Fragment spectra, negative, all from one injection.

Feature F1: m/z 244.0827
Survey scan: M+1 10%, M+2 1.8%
- 150.0556 100 C8H8NO2- (loss of C2H6O4)
- 167.0573 69
- 122.0379 13 C7H6O2-•
- 110.0599 10
- 127.0645 7
- 123.0458 7 C7H7O2-
- 121.0309 6
- 71.0145 6 C3H3O2-
- 99.0092 6 C4H3O3-
- 170.0478 6
- 122.0619 5 C7H8NO-
- 185.0683 5
- 69.0341 4 C4H5O-
- 154.0492 4
- 100.0745 4
- 120.0454 3
- 98.0593 3
- 41.0030 3
- 143.0584 3
- 73.0289 3
- 142.0867 3
- 93.0339 3
- 113.0479 2
- 126.0559 2
- 135.0351 2
- 58.0065 2
ID: Ion C10H14NO6-, likely [M-H]- of C10H15NO6; structure open. (p = 0.97). Observed at 5.3 min. Collision energy 30.
Ranked candidates for C10H15NO6 [M-H]-: COC1CC2C(=O)NC(CO)(C(=O)O)C2(C)O1 (0.07) | Mycosporine glycine, COC1=C(NCC(=O)O)CC(O)(CO)CC1=O (0.06) | none of these (0.87)

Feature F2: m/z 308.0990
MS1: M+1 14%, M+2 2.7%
- 100.0403 100 C4H6NO2-
- 112.0401 57 C5H6NO2-
- 308.0988 56 precursor
- 278.0883 49 C10H16NO8- (loss of CH2O)
- 128.0372 22
- 59.0147 21 C2H3O2-
- 87.0086 19 C3H3O3-
- 119.0352 18 C4H7O4-
- 202.0714 17 C8H12NO5-
- 83.0153 10
- 236.0777 9 C8H14NO7- (loss of C3H4O2)
- 75.0089 8 C2H3O3-
- 142.0500 7 C6H8NO3-
- 89.0232 5
- 101.0248 5 C4H5O3-
- 266.0833 4
- 58.0308 4
- 105.0213 4
- 154.0495 3
- 41.9980 3
- 43.0210 3
- 290.0821 2
- 126.0575 2
- 84.0449 2
- 124.0402 2
- 55.0197 2
ID: Ion C11H18NO9-, likely [M-H]- of C11H19NO9; structure open. Class: Organooxygen compounds. (p = 0.99). Observed at 5.7 min. Collision energy 30.
Ranked candidates for C11H19NO9 [M-H]-: CC(=O)NC1C(OC(CO)C(=O)O)OC(CO)C(O)C1O (in silico) (0.15) | CC(=O)N(C(CO)C(=O)O)C1OC(CO)C(O)C(O)C1O (0.04) | none of these (0.81)

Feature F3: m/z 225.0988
- 81.0452 100 C4H5N2-
- 110.0725 100 C5H8N3-
- 87.0568 56 C3H7N2O-
- 127.0513 44 C5H7N2O2- (loss of C4H6N2O)
- 67.0290 17
- 59.0156 16
- 154.0638 16
- 93.0461 16 C5H5N2-
- 44.0157 9
- 88.0409 9 C3H6NO2-
- 61.0190 4
- 125.0186 4
- 70.0321 4
- 137.0314 2
ID: Ion C9H13N4O3-, likely [M-H]- of C9H14N4O3; structure open. Class: Carboxylic acids and derivatives. (p = 0.96). Observed at 5.8 min. Collision energy 30.
Ranked candidates for C9H14N4O3 [M-H]-: Alanylhistidine, CC(N)C(=O)NC(Cc1cnc[nH]1)C(=O)O (0.42) | Carnosine, NCCC(=O)NC(Cc1cnc[nH]1)C(=O)O (0.34) | none of these (0.24)

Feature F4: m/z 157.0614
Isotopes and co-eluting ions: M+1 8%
- 59.0138 100 C2H3O2- (loss of C4H6N2O)
- 93.0445 19
- 95.0614 12 C5H7N2- (loss of CH2O3)
ID: The ion is C6H9N2O3-. (p = 0.90). Observed at 5.8 min. Collision energy 30.
Ranked candidates for C6H10N2O3 [M-H]-: 5-hydroxyectoine, CC1=NC(C(=O)O)C(O)CN1 (0.26) | 5-hydroxyiminopiperidine-2-carboxylic acid, O=C(O)C1CCC(=NO)CN1 (0.09) | 2-(3-oxopiperazin-2-yl)acetic acid, O=C(O)CC1NCCNC1=O (0.06) | none of these (0.59)

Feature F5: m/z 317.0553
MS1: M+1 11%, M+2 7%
- 317.0560 100 precursor
- 225.0084 29 C6H9O7S- (loss of C3H8O3)
- 80.9655 11 HO3S-
- 164.9867 9 C4H5O5S-
- 152.9869 4 C3H5O5S-
- 206.9969 3 C6H7O6S-
- 94.9804 3 CH3O3S-
- 148.9925 3
- 125.0241 2 C6H5O3-
- 134.9762 1 C3H3O4S-
- 71.0132 1
- 78.9856 1
- 136.9911 1
- 79.9568 1
- 101.0240 1
ID: Ion C9H17O10S-, likely [M-H]- of C9H18O10S; structure open. (p = 0.99). Observed at 5.8 min. Collision energy 30.
Ranked candidates for C9H18O10S [M-H]-: O=S(=O)(O)CC1OC(OCC(O)CO)C(O)C(O)C1O (0.44) | O=S(=O)(O)CC1OC(OC(CO)CO)C(O)C(O)C1O (0.19) | none of these (0.37)

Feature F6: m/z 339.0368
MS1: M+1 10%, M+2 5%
- 122.9757 100 C2H3O4S-
- 204.9747 93
- 131.0196 40
- 249.9812 32
- 152.9885 31
- 127.0074 28 C2H7O4S-
- 164.9830 26 C2H6NaO5S-
- 144.9656 18
- 183.0005 14
- 59.0158 12
ID: Ion C9H16NaO10S-, likely [M+Na-2H]- of C9H18O10S; structure open. This ion alone may not settle the call. (p = 0.92). Observed at 5.8 min. Collision energy 30.

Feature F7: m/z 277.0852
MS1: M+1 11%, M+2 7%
- 148.0432 100 C5H10NO2S-
- 128.0358 90 C5H6NO3-
- 197.0696 38 C9H11NO4-•
- 84.0451 15 C4H6NO-
- 46.9979 15
- 82.0299 15 C4H4NO-
- 258.9247 9
ID: The ion is C10H17N2O5S-. (p = 0.99). Observed at 5.9 min. Collision energy 30.

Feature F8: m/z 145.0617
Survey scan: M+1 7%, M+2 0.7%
- 41.9991 100 CNO-
- 56.9957 11
- 74.0261 8
- 58.0293 8 C2H4NO- (loss of C3H5NO2)
- 60.9933 7
- 84.0447 6 C4H6NO- (loss of CH3NO2)
- 127.0510 4 C5H7N2O2- (loss of H2O)
- 82.0297 3
ID: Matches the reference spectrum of Glutamine. Formula C5H10N2O3, ion [M-H]-, structure N=C(O)CCC(N)C(=O)O. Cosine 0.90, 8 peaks. Observed at 6.2 min. Collision energy 30.

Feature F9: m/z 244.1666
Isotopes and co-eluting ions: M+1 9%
- 145.0974 100 C6H13N2O2- (loss of C5H9NO)
- 158.1253 30
- 200.1716 25
- 200.1825 8
ID: Ion C11H22N3O3-, likely [M-H]- of C11H23N3O3; structure open. (p = 0.92). Observed at 6.2 min. Collision energy 30.
Ranked candidates for C11H23N3O3 [M-H]-: Valyllysine, CC(C)C(N)C(=O)NC(CCCCN)C(=O)O (0.14) | CNCCCC(=O)NC(CCCCN)C(=O)O (in silico) (0.10) | 2-amino-6-(5-aminopentanoylamino)hexanoic acid, NCCCCC(=O)NCCCCC(N)C(=O)O (0.05) | none of these (0.71)

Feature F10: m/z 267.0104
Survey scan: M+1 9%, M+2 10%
- 74.0065 100 C2H4NS-
- 64.9531 39 HS2-
- 148.0097 25
- 70.0296 21 C3H4NO-
- 86.0225 18
- 102.0015 18 C3H4NOS-
- 71.9925 11
- 114.0241 10
- 182.9261 9
- 120.0220 7
- 98.9688 6
- 120.0082 3
- 41.9997 3
ID: Ion C7H11N2O5S2-, likely [M-H]- of C7H12N2O5S2; structure open. Class: Carboxylic acids and derivatives. (p = 0.98). Observed at 6.3 min. Collision energy 30.
Ranked candidates for C7H12N2O5S2 [M-H]-: NC(CSSCC(NC=O)C(=O)O)C(=O)O (in silico) (0.17) | NC(CSSCC(N)(C=O)C(=O)O)C(=O)O (0.05) | NC(CSSC(C=O)C(N)C(=O)O)C(=O)O (0.04) | none of these (0.74)

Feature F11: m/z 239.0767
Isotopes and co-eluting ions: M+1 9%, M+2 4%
- 59.0141 100 C2H3O2-
- 161.0437 6
- 87.0067 2
- 73.0297 2
ID: The ion is C8H15O8-. (p = 1.00). Observed at 6.4 min. Collision energy 30.
Ranked candidates for C6H12O6 [M+CH3COO]-: myo-Inositol, OC1C(O)C(O)C(O)C(O)C1O (0.30) | none of these (0.70)

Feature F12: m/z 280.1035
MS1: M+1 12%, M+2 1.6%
- 114.0558 100 C5H8NO2-
- 147.0307 53 C5H7O5-
- 208.0838 48 C7H14NO6- (loss of C3H4O2)
- 132.0670 43 C5H10NO3-
- 72.9937 29 C2HO3-
- 116.0343 18 C4H6NO3-
- 144.0680 17
- 59.0139 14 C2H3O2-
- 73.0306 10
- 91.0387 8
- 134.0819 7 C5H12NO3-
- 60.0474 6
- 98.0255 5 C4H4NO2-
- 43.0194 4 C2H3O-
- 71.0152 4
- 190.0738 4
- 86.0228 4
- 89.0231 3
- 42.0384 3
ID: The ion is C10H18NO8-. (p = 0.97). Observed at 6.4 min. Collision energy 30.

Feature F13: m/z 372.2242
- 145.0989 100 C6H13N2O2-
- 372.2267 84 precursor
- 328.2368 66 C15H30N5O3- (loss of CO2)
- 271.2140 53 C13H27N4O2-
- 158.1302 34 C7H16N3O-
- 115.0870 32 C5H11N2O-
- 229.1695 24
- 186.1268 16
- 202.1180 16
- 200.1379 15
- 226.1186 10 C10H16N3O3-
- 169.0973 7 C8H13N2O2-
- 184.1035 6
- 152.0683 4 C3H10N3O4-
- 110.0247 4
- 354.1962 3
- 156.1105 3
- 271.1695 3
- 126.0879 3
- 243.1462 3
- 139.0853 3
- 310.2172 3
- 61.9879 2
- 73.0410 2
- 200.1792 2
ID: Ion C16H30N5O5-, likely [M-H]- of C16H31N5O5; structure open. (p = 0.98). Observed at 6.5 min. Collision energy 30.
Ranked candidates for C16H31N5O5 [M-H]-: CC(NC(=O)C(N)C(C)C)C(=O)NCC(=O)NC(CCCCN)C(=O)O (in silico) (0.15) | none of these (0.85)

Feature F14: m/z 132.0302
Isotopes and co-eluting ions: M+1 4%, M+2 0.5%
- 88.0403 100 C3H6NO2- (loss of CO2)
- 71.0145 43 C3H3O2- (loss of CH3NO2)
- 72.0078 17
- 41.9985 14 CNO- (loss of C3H6O3)
- 42.0348 5 C2H4N- (loss of C2H2O4)
- 44.9973 3
ID: The ion is C4H6NO4-. (p = 1.00). Observed at 6.5 min. Collision energy 30.

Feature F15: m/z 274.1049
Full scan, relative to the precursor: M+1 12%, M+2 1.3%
- 127.0505 100 C5H7N2O2-
- 128.0353 99 C5H6NO3-
- 145.0618 95 C5H9N2O3-
- 194.0927 21 C9H12N3O2- (loss of CH4O4)
- 238.0813 12
- 109.0423 11
- 101.0740 8
- 58.0294 7 C2H4NO-
- 84.0442 6
- 168.1108 6
- 41.9987 5 CNO-
- 82.0305 4 C4H4NO-
- 212.1033 4 C9H14N3O3- (loss of CH2O3)
- 150.1010 3
- 74.0266 3
- 125.0735 2
ID: The ion is C10H16N3O6-. (p = 1.00). Observed at 6.9 min. Collision energy 30.

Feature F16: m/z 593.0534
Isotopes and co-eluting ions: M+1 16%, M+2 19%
- 495.0868 100
- 346.0648 31 C8H17N3O10P-
- 346.0813 18
- 314.0999 17
- 380.0583 14
- 348.0899 8
- 296.0750 4
ID: Level 4: C15H24N4O17P2 | [M-H]-. Observed at 6.9 min. Collision energy 30.

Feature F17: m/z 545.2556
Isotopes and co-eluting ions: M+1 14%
- 545.2575 100 precursor
- 527.2418 19 C24H29F2N10O2- (loss of H2O)
- 398.1988 15
- 515.2458 15 C23H29F2N10O2- (loss of CH2O)
- 238.8893 13
- 464.7473 13
- 497.2365 10 C23H27F2N10O- (loss of CH4O2)
- 497.2219 7
- 327.1704 6
- 515.2279 6
- 274.0946 4 C12H12N5O3-
- 128.0343 4
- 454.8027 3
- 398.2184 3 C21H28N5O3-
- 399.1565 1
- 260.8679 1
- 145.0974 1 C6H13N2O2-
- 96.9555 1
ID: Formula only (level 4): C24H32F2N10O3, [M-H]-. Observed at 6.9 min. Collision energy 30.

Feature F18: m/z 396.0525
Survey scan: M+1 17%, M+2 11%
- 128.0360 100 C5H6NO3-
- 114.0203 56 C4H4NO3-
- 215.0679 48
- 148.0087 40
- 102.0005 35
- 153.0686 18
- 120.0103 18
- 179.0435 10
- 171.0842 9 C9H15OS-
- 127.0890 8
- 61.9876 3
ID: Ion C12H18N3O8S2-, likely [M-H]- of C12H19N3O8S2; structure open. (p = 0.95). Observed at 7.1 min. Collision energy 30.
Ranked candidates for C12H19N3O8S2 [M-H]-: NC(CCC(=O)NC(CSSCC(NC=O)C(=O)O)C(=O)O)C(=O)O (in silico) (0.16) | none of these (0.84)

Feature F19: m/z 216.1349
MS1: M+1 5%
- 155.1193 100 C8H15N2O- (loss of CH3NO2)
- 145.0984 81 C6H13N2O2- (loss of C3H5NO)
- 172.1467 59
- 87.0531 42
ID: Ion C9H18N3O3-, likely [M-H]- of C9H19N3O3; structure open. (p = 0.99). Observed at 7.1 min. Collision energy 30.
Ranked candidates for C9H19N3O3 [M-H]-: Ala-Lys, CC(N)C(=O)NC(CCCCN)C(=O)O (0.48) | none of these (0.52)

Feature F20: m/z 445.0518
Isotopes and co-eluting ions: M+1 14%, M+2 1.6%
- 445.0510 100 precursor
- 384.0001 83 C9H12N3O10P2- (piece *P(=O)(O)OP(=O)(O)OCC1OC(n2ccc(N)nc2=O)C(O)C1O)
- 272.9561 33 C5H7O9P2-
- 201.9659 30 C4HN3O5P-
- 78.9591 27 O3P- metaphosphate
- 322.0472 23
- 158.9263 8
- 415.2390 7
- 279.0365 7
- 174.9806 6
- 210.9908 6
- 145.0967 5
- 96.9660 3
- 59.0167 2
- 402.0437 2
- 383.9713 2
- 183.9568 2 C2H4NO5P2-
- 304.0270 2
- 138.9826 2
ID: Level 2: Cdp-ethanolamine | C11H20N4O11P2 | [M-H]- | NCCOP(=O)(O)OP(=O)(O)OCC1OC(n2ccc(N)nc2=O)C(O)C1O. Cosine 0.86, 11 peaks. Observed at 7.2 min. Collision energy 30.

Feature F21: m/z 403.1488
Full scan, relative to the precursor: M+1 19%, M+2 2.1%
- 128.0349 100 C5H6NO3-
- 238.0811 40
- 274.1027 26
- 145.0627 23 C5H9N2O3-
- 256.0938 14 C10H14N3O5-
- 340.8762 13
- 270.8983 11
- 313.1521 10 C13H21N4O5- (loss of C2H2O4)
- 342.8741 8
- 127.0507 8 C5H7N2O2-
- 253.0874 5
- 194.0898 5
- 61.9922 4
- 385.1313 4
- 156.0738 4
- 321.0648 4
ID: The ion is C15H23N4O9-. (p = 0.99). Observed at 7.5 min. Collision energy 30.

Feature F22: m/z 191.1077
- 191.1067 100 precursor
- 75.0235 77
- 120.9684 75
- 59.0139 72 C2H3O2-
- 71.0139 50 C3H3O2-
- 59.9989 33
- 147.0052 31
- 67.0290 21
- 61.9902 13
- 41.0039 11 C2HO-
- 68.0253 7
ID: The ion is C12H15O2-. (p = 0.94). Observed at 11.3 min. Collision energy 30.

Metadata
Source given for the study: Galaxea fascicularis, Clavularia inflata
MS platform: ABI Sciex 6600 TripleTOF
Method: HILIC, negative mode
Treatment: control (27 °C)
Time: 72 h
Material: whole coral holobiont
This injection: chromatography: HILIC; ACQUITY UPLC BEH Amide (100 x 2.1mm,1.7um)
Title: Lineage-Specific Thermal Tolerance Mechanisms in Stony and Soft Corals: Insights from Photophysiology and Metabolomics
Accession: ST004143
